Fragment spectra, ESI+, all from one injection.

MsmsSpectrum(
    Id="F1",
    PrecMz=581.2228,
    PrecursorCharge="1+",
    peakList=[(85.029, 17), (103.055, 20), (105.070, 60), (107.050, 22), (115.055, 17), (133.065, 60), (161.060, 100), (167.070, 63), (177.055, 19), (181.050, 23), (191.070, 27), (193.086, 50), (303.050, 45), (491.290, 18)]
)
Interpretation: The ion is C28H37O13+. Collision energy 27.5.
Assigned peaks: 85.029 C4H5O2+; 103.055 C8H7+; 105.070 C8H9+; 107.050 C7H7O+; 115.055 C9H7+; 133.065 C9H9O+; 161.060 C10H9O2+; 167.070 C9H11O3+; 177.055 C10H9O3+; 181.050 C9H9O4+; 191.070 C11H11O3+; 193.086 C11H13O3+; 303.050 C15H11O7+

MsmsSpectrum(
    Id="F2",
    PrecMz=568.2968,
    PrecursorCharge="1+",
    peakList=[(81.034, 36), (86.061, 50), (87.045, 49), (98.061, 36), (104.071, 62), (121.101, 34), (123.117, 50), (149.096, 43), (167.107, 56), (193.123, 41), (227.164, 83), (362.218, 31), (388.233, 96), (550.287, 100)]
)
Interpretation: The ion is C25H46NO13+. Collision energy 27.5.
Assigned peaks: 81.034 C5H5O+; 86.061 C4H8NO+; 87.045 C4H7O2+; 98.061 C5H8NO+; 104.071 C4H10NO2+; 121.101 C9H13+; 123.117 C9H15+; 149.096 C10H13O+; 167.107 C10H15O2+; 193.123 C12H17O2+; 227.164 C13H23O3+; 362.218 C17H32NO7+; 388.233 C19H34NO7+ loss of C6H12O6; 550.287 C25H44NO12+ loss of H2O

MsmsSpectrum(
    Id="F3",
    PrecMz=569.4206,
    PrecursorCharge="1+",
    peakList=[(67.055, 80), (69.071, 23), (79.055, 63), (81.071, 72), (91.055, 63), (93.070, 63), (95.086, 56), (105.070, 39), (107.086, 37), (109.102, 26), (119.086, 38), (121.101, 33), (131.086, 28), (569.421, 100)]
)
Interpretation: The ion is C36H57O5+. Collision energy 27.5.
Assigned peaks: 67.055 C5H7+; 69.071 C5H9+; 79.055 C6H7+; 81.071 C6H9+; 91.055 C7H7+; 93.070 C7H9+; 95.086 C7H11+; 105.070 C8H9+; 107.086 C8H11+; 109.102 C8H13+; 119.086 C9H11+; 121.101 C9H13+; 131.086 C10H11+; 569.421 C36H57O5+ precursor

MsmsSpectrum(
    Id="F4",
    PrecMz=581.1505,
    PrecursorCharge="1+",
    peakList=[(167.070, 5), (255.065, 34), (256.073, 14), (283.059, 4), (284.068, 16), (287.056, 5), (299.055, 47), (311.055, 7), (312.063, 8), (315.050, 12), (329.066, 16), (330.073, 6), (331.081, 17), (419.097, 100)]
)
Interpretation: The ion is C26H29O15+. Likely class: Flavonoids. Collision energy 27.5.
Assigned peaks: 167.070 C9H11O3+; 255.065 C15H11O4+; 256.073 C15H12O4+•; 284.068 C16H12O5+•; 287.056 C15H11O6+; 299.055 C16H11O6+; 311.055 C17H11O6+; 315.050 C16H11O7+; 329.066 C17H13O7+; 331.081 C17H15O7+; 419.097 C20H19O10+ loss of C6H10O5

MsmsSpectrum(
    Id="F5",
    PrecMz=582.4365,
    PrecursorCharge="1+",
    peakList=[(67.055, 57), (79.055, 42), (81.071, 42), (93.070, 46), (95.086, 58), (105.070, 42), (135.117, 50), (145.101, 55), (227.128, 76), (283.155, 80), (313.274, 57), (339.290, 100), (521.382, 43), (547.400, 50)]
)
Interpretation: Likely formula C33H56O7 ([M+NH4]+, ion C33H60NO7+). Likely class: Glycerolipids. Collision energy 27.5.
Assigned peaks: 67.055 C5H7+; 79.055 C6H7+; 81.071 C6H9+; 93.070 C7H9+; 95.086 C7H11+; 105.070 C8H9+; 135.117 C10H15+; 145.101 C11H13+; 227.128 C12H19O4+; 283.155 C15H23O5+; 313.274 C19H37O3+; 339.290 C21H39O3+; 547.400 C33H55O6+ loss of H2O + NH3

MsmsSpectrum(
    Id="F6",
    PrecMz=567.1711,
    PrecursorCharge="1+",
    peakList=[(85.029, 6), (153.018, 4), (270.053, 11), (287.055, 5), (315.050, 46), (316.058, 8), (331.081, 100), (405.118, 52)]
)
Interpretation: The ion is C26H31O14+. Likely class: Flavonoids. Collision energy 27.5.
Assigned peaks: 85.029 C4H5O2+; 153.018 C7H5O4+; 270.053 C15H10O5+•; 315.050 C16H11O7+; 331.081 C17H15O7+; 405.118 C20H21O9+ loss of C6H10O5

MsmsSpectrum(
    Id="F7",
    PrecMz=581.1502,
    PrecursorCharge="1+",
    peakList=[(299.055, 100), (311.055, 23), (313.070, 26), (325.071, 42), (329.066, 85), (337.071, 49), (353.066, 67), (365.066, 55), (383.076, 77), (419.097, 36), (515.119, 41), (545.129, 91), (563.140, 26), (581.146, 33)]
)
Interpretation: The ion is C26H29O15+. Likely class: Flavonoids. Collision energy 27.5.
Assigned peaks: 299.055 C16H11O6+; 311.055 C17H11O6+; 325.071 C18H13O6+; 329.066 C17H13O7+; 337.071 C19H13O6+; 353.066 C19H13O7+; 383.076 C20H15O8+ loss of C6H14O7; 419.097 C20H19O10+ loss of C6H10O5; 515.119 C25H23O12+ loss of CH6O3; 545.129 C26H25O13+ loss of 2 H2O; 563.140 C26H27O14+ loss of H2O; 581.146 C26H29O15+ precursor

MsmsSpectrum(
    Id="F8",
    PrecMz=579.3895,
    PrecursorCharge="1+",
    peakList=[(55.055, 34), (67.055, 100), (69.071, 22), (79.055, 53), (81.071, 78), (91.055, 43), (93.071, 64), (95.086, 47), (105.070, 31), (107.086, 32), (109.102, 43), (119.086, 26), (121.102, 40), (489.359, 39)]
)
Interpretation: The ion is C33H55O8+. Collision energy 27.5.
Assigned peaks: 55.055 C4H7+; 67.055 C5H7+; 69.071 C5H9+; 79.055 C6H7+; 81.071 C6H9+; 91.055 C7H7+; 93.071 C7H9+; 95.086 C7H11+; 105.070 C8H9+; 107.086 C8H11+; 109.102 C8H13+; 119.086 C9H11+; 121.102 C9H13+; 489.359 C30H49O5+ loss of C3H6O3

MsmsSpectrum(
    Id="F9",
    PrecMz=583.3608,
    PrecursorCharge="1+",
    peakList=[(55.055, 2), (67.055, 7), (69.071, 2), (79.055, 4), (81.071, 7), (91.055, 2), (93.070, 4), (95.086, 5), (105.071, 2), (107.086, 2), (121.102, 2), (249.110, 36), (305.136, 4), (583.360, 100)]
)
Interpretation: Likely formula C33H52O7 ([M+Na]+, ion C33H52NaO7+). Collision energy 27.5.
Assigned peaks: 55.055 C4H7+; 67.055 C5H7+; 69.071 C5H9+; 79.055 C6H7+; 81.071 C6H9+; 91.055 C7H7+; 93.070 C7H9+; 95.086 C7H11+; 105.071 C8H9+; 107.086 C8H11+; 121.102 C9H13+; 249.110 C12H18NaO4+; 305.136 C15H22NaO5+; 583.360 C33H52NaO7+ precursor

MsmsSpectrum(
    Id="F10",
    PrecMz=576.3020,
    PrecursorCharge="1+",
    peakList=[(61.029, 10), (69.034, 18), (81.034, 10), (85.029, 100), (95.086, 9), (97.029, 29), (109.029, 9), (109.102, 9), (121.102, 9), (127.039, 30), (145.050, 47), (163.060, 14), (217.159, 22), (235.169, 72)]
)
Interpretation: Likely formula C27H42O12 ([M+NH4]+, ion C27H46NO12+). Likely class: Prenol lipids. Collision energy 27.5.
Assigned peaks: 61.029 C2H5O2+; 69.034 C4H5O+; 81.034 C5H5O+; 85.029 C4H5O2+; 95.086 C7H11+; 97.029 C5H5O2+; 109.029 C6H5O2+; 109.102 C8H13+; 121.102 C9H13+; 127.039 C6H7O3+; 145.050 C6H9O4+; 163.060 C6H11O5+; 217.159 C15H21O+; 235.169 C15H23O2+

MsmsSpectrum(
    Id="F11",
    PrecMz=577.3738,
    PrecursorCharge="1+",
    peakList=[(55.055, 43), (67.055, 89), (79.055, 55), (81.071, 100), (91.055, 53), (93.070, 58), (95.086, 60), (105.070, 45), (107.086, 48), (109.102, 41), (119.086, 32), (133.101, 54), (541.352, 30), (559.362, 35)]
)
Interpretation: The ion is C33H53O8+. Collision energy 27.5.
Assigned peaks: 55.055 C4H7+; 67.055 C5H7+; 79.055 C6H7+; 81.071 C6H9+; 91.055 C7H7+; 93.070 C7H9+; 95.086 C7H11+; 105.070 C8H9+; 107.086 C8H11+; 109.102 C8H13+; 119.086 C9H11+; 133.101 C10H13+; 541.352 C33H49O6+ loss of 2 H2O

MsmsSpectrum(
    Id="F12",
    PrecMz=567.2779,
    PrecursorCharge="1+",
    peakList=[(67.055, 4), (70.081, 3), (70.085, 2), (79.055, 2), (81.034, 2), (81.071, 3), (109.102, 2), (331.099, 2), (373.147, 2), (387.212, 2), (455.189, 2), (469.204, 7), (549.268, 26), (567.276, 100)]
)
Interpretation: Likely formula C27H44O11 ([M+Na]+, ion C27H44NaO11+). Collision energy 27.5.
Assigned peaks: 67.055 C5H7+; 79.055 C6H7+; 81.034 C5H5O+; 81.071 C6H9+; 109.102 C8H13+; 373.147 C15H26NaO9+ loss of C12H18O2; 455.189 C20H32NaO10+ loss of C7H12O; 469.204 C21H34NaO10+ loss of C6H10O; 549.268 C27H42NaO10+ loss of H2O; 567.276 C27H44NaO11+ precursor

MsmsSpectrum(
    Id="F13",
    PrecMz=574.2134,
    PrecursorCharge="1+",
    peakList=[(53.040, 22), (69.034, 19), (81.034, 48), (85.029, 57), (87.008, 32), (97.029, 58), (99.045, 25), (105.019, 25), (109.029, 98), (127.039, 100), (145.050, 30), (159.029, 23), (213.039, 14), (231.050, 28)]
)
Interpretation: Likely formula C25H32O14 ([M+NH4]+, ion C25H36NO14+). Collision energy 27.5.
Assigned peaks: 53.040 C4H5+; 69.034 C4H5O+; 81.034 C5H5O+; 85.029 C4H5O2+; 87.008 C3H3O3+; 97.029 C5H5O2+; 99.045 C5H7O2+; 105.019 C3H5O4+; 109.029 C6H5O2+; 127.039 C6H7O3+; 145.050 C6H9O4+; 159.029 C6H7O5+; 213.039 C9H9O6+; 231.050 C9H11O7+

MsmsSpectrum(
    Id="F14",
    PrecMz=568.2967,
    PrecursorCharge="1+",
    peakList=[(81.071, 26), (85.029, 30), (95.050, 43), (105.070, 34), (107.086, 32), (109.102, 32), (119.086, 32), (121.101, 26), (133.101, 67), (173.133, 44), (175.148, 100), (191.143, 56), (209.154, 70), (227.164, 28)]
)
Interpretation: The ion is C25H46NO13+. Collision energy 27.5.
Assigned peaks: 81.071 C6H9+; 85.029 C4H5O2+; 95.050 C6H7O+; 105.070 C8H9+; 107.086 C8H11+; 109.102 C8H13+; 119.086 C9H11+; 121.101 C9H13+; 133.101 C10H13+; 173.133 C13H17+; 175.148 C13H19+; 191.143 C13H19O+; 209.154 C13H21O2+; 227.164 C13H23O3+

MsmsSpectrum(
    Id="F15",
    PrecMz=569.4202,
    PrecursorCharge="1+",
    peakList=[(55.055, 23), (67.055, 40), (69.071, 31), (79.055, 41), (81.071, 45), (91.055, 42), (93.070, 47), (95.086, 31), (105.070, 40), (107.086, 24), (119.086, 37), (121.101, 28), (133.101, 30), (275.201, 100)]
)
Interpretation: The ion is C36H57O5+. Collision energy 27.5.
Assigned peaks: 55.055 C4H7+; 67.055 C5H7+; 69.071 C5H9+; 79.055 C6H7+; 81.071 C6H9+; 91.055 C7H7+; 93.070 C7H9+; 95.086 C7H11+; 105.070 C8H9+; 107.086 C8H11+; 119.086 C9H11+; 121.101 C9H13+; 133.101 C10H13+; 275.201 C18H27O2+

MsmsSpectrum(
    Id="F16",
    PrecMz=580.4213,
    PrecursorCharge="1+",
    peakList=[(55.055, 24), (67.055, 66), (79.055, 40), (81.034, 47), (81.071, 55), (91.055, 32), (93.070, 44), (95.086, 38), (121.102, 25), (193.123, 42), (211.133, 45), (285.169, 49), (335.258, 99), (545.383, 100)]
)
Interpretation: Likely formula C33H54O7 ([M+NH4]+, ion C33H58NO7+). Collision energy 27.5.
Assigned peaks: 55.055 C4H7+; 67.055 C5H7+; 79.055 C6H7+; 81.034 C5H5O+; 81.071 C6H9+; 91.055 C7H7+; 93.070 C7H9+; 95.086 C7H11+; 121.102 C9H13+; 193.123 C12H17O2+; 211.133 C12H19O3+; 335.258 C21H35O3+; 545.383 C33H53O6+ loss of H2O + NH3

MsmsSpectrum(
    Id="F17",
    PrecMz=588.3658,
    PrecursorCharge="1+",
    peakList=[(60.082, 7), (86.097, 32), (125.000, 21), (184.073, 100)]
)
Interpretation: Lipid PC 22:3 (C30H54NO8P, [M+H]+); chains and positions are not fixed. Collision energy 27.5.
Assigned peaks: 60.082 C3H10N+; 86.097 C5H12N+; 125.000 C2H6O4P+; 184.073 C5H15NO4P+

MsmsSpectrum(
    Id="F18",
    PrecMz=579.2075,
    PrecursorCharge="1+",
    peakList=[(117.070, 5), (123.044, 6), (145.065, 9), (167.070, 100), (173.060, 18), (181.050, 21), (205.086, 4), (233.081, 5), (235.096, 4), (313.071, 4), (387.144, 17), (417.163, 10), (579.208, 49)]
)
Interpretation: The ion is C28H35O13+. Likely class: Lignan glycosides. Collision energy 27.5.
Assigned peaks: 117.070 C9H9+; 123.044 C7H7O2+; 145.065 C10H9O+; 167.070 C9H11O3+; 173.060 C11H9O2+; 181.050 C9H9O4+; 205.086 C12H13O3+; 233.081 C13H13O4+; 235.096 C13H15O4+; 313.071 C17H13O6+; 387.144 C21H23O7+ loss of C7H12O6; 579.208 C28H35O13+ precursor
Ranked candidates for C28H36O14 [M+H-H2O]+: COc1cc(C2OCC3(OC4OC(CO)C(O)C(O)C4O)C(c4cc(OC)c(O)c(OC)c4)OCC23)cc(OC)c1O, p=15%; not listed, p=85%

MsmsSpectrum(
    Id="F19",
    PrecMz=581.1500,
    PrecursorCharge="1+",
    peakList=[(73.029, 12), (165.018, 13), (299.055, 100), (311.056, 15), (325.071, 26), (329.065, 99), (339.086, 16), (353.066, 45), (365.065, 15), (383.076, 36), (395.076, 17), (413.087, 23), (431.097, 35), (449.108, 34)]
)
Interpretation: Tentative: 2''-O-beta-D-Xylopyranosylorientin (C26H28O15, [M+H]+), O=c1cc(-c2ccc(O)c(O)c2)oc2c(C3OC(CO)C(O)C(O)C3OC3OCC(O)C(O)C3O)c(O)cc(O)c12, or a close isomer. (Phenylpropanoids and polyketides / Flavonoids). Collision energy 27.5.
Assigned peaks: 299.055 C16H11O6+; 311.056 C17H11O6+; 325.071 C18H13O6+; 329.065 C17H13O7+; 339.086 C19H15O6+; 353.066 C19H13O7+; 383.076 C20H15O8+ loss of C6H14O7; 413.087 C21H17O9+ loss of C5H12O6; 431.097 C21H19O10+ loss of C5H10O5; 449.108 C21H21O11+ loss of C5H8O4

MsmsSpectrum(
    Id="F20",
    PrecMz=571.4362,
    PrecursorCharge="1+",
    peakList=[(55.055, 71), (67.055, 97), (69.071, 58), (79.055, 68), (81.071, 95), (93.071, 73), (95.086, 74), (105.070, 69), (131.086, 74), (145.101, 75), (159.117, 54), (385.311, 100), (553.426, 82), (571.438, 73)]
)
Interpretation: The ion is C36H59O5+. Collision energy 27.5.
Assigned peaks: 55.055 C4H7+; 67.055 C5H7+; 69.071 C5H9+; 79.055 C6H7+; 81.071 C6H9+; 93.071 C7H9+; 95.086 C7H11+; 105.070 C8H9+; 131.086 C10H11+; 145.101 C11H13+; 159.117 C12H15+; 385.311 C26H41O2+ loss of C10H18O3; 553.426 C36H57O4+ loss of H2O; 571.438 C36H59O5+ precursor

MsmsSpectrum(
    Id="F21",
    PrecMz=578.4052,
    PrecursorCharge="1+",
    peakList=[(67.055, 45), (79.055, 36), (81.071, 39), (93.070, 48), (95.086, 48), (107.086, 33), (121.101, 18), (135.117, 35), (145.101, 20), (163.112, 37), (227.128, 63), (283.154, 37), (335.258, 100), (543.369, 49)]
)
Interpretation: Likely formula C33H52O7 ([M+NH4]+, ion C33H56NO7+). Collision energy 27.5.
Assigned peaks: 67.055 C5H7+; 79.055 C6H7+; 81.071 C6H9+; 93.070 C7H9+; 95.086 C7H11+; 107.086 C8H11+; 121.101 C9H13+; 135.117 C10H15+; 145.101 C11H13+; 163.112 C11H15O+; 227.128 C12H19O4+; 283.154 C15H23O5+; 335.258 C21H35O3+; 543.369 C33H51O6+ loss of H2O + NH3

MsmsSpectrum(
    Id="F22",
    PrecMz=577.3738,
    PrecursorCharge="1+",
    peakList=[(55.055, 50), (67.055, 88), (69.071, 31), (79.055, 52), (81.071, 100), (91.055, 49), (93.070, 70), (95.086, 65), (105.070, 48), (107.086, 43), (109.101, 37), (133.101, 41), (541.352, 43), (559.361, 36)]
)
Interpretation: The ion is C33H53O8+. Collision energy 27.5.
Assigned peaks: 55.055 C4H7+; 67.055 C5H7+; 69.071 C5H9+; 79.055 C6H7+; 81.071 C6H9+; 91.055 C7H7+; 93.070 C7H9+; 95.086 C7H11+; 105.070 C8H9+; 107.086 C8H11+; 109.101 C8H13+; 133.101 C10H13+

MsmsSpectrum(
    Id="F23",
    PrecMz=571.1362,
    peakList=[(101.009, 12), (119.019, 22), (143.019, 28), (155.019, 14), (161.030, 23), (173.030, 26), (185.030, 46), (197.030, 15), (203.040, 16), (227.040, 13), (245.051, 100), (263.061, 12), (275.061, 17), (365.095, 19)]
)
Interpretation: Unknown. Collision energy 27.5.

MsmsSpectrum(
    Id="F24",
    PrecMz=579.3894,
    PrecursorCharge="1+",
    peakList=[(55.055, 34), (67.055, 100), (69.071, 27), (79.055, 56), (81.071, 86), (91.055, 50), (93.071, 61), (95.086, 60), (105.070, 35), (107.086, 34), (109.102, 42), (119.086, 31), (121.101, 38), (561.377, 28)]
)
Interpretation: The ion is C33H55O8+. Collision energy 27.5.
Assigned peaks: 55.055 C4H7+; 67.055 C5H7+; 69.071 C5H9+; 79.055 C6H7+; 81.071 C6H9+; 91.055 C7H7+; 93.071 C7H9+; 95.086 C7H11+; 105.070 C8H9+; 107.086 C8H11+; 109.102 C8H13+; 119.086 C9H11+; 121.101 C9H13+

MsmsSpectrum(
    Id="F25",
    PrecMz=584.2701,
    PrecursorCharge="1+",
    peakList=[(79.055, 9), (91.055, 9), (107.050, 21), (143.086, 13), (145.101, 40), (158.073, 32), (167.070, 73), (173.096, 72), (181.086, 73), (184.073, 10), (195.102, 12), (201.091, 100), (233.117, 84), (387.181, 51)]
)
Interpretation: Likely formula C28H38O12 ([M+NH4]+, ion C28H42NO12+). Likely class: Lignan glycosides. Collision energy 27.5.
Assigned peaks: 79.055 C6H7+; 91.055 C7H7+; 107.050 C7H7O+; 143.086 C11H11+; 145.101 C11H13+; 158.073 C11H10O+•; 167.070 C9H11O3+; 173.096 C12H13O+; 181.086 C10H13O3+; 184.073 C9H12O4+•; 195.102 C11H15O3+; 201.091 C13H13O2+; 233.117 C14H17O3+; 387.181 C22H27O6+ loss of C6H15NO6
Ranked candidates for C28H38O12 [M+NH4]+: COc1cc(C2OC(c3cc(OC)c(OC4OC(CO)C(O)C(O)C4O)c(OC)c3)C(C)C2C)cc(OC)c1O (in silico), p=18%; not listed, p=82%

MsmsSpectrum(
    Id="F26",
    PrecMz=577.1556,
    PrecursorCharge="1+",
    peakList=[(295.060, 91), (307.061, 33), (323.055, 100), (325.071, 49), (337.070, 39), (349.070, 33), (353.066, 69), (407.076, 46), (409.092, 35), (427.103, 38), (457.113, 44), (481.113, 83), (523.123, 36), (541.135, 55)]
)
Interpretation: The ion is C27H29O14+. Collision energy 27.5.
Assigned peaks: 295.060 C17H11O5+; 307.061 C18H11O5+; 323.055 C18H11O6+; 325.071 C18H13O6+; 349.070 C20H13O6+; 353.066 C19H13O7+; 409.092 C22H17O8+ loss of C5H12O6; 427.103 C22H19O9+ loss of C5H10O5; 457.113 C23H21O10+ loss of C4H8O4; 481.113 C25H21O10+ loss of C2H8O4; 523.123 C27H23O11+ loss of 3 H2O; 541.135 C27H25O12+ loss of 2 H2O
Ranked candidates for C27H30O15 [M+H-H2O]+: Vicenin 2, O=c1cc(-c2ccc(O)cc2)oc2c(C3OC(CO)C(O)C(O)C3O)c(O)c(C3OC(CO)C(O)C(O)C3O)c(O)c12, p=20%; O=c1c(-c2ccc(O)cc2)coc2c(C3OC(CO)C(O)C(O)C3O)c(O)c(C3OC(CO)C(O)C(O)C3O)c(O)c12, p=6%; not listed, p=74%

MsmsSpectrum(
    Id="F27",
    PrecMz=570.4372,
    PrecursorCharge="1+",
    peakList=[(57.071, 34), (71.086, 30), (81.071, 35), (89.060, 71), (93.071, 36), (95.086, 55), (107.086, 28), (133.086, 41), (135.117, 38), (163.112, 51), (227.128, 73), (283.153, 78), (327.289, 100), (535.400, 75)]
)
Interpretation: Likely formula C32H56O7 ([M+NH4]+, ion C32H60NO7+). Collision energy 27.5.
Assigned peaks: 57.071 C4H9+; 71.086 C5H11+; 81.071 C6H9+; 93.071 C7H9+; 95.086 C7H11+; 107.086 C8H11+; 135.117 C10H15+; 163.112 C11H15O+; 227.128 C12H19O4+; 327.289 C20H39O3+; 535.400 C32H55O6+ loss of H2O + NH3

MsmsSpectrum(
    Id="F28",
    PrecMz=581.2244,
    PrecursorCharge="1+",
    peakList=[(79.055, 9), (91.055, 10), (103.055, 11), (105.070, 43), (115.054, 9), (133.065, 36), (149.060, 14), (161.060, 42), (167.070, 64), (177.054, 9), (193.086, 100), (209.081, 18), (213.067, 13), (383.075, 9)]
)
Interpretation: The ion is C28H37O13+. Collision energy 27.5.
Assigned peaks: 79.055 C6H7+; 91.055 C7H7+; 103.055 C8H7+; 105.070 C8H9+; 115.054 C9H7+; 133.065 C9H9O+; 149.060 C9H9O2+; 161.060 C10H9O2+; 167.070 C9H11O3+; 193.086 C11H13O3+; 209.081 C11H13O4+

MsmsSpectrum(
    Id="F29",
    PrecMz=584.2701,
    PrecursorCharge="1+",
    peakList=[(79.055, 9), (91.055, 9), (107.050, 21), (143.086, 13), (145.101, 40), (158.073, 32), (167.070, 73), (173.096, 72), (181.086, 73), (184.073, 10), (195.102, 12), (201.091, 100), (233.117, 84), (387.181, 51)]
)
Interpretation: Likely formula C28H38O12 ([M+NH4]+, ion C28H42NO12+). Likely class: Lignan glycosides. Collision energy 27.5.
Assigned peaks: 79.055 C6H7+; 91.055 C7H7+; 107.050 C7H7O+; 143.086 C11H11+; 145.101 C11H13+; 158.073 C11H10O+•; 167.070 C9H11O3+; 173.096 C12H13O+; 181.086 C10H13O3+; 184.073 C9H12O4+•; 195.102 C11H15O3+; 201.091 C13H13O2+; 233.117 C14H17O3+; 387.181 C22H27O6+ loss of C6H15NO6
Ranked candidates for C28H38O12 [M+NH4]+: COc1cc(C2OC(c3cc(OC)c(OC4OC(CO)C(O)C(O)C4O)c(OC)c3)C(C)C2C)cc(OC)c1O (in silico), p=18%; not listed, p=82%

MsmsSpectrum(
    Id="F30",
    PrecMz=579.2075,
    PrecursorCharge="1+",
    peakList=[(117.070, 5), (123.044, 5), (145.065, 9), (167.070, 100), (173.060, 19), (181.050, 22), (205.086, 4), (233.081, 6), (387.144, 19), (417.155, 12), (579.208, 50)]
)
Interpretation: The ion is C28H35O13+. Likely class: Lignan glycosides. Collision energy 27.5.
Assigned peaks: 117.070 C9H9+; 123.044 C7H7O2+; 145.065 C10H9O+; 167.070 C9H11O3+; 173.060 C11H9O2+; 181.050 C9H9O4+; 205.086 C12H13O3+; 233.081 C13H13O4+; 387.144 C21H23O7+ loss of C7H12O6; 417.155 C22H25O8+ loss of C6H10O5; 579.208 C28H35O13+ precursor

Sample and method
Source given for the study: Phyllostachys edulis
MS platform: Q Exactive
Title: Reference metabolome of Phyllostachys edulis, several tissues, redundant spectra removed
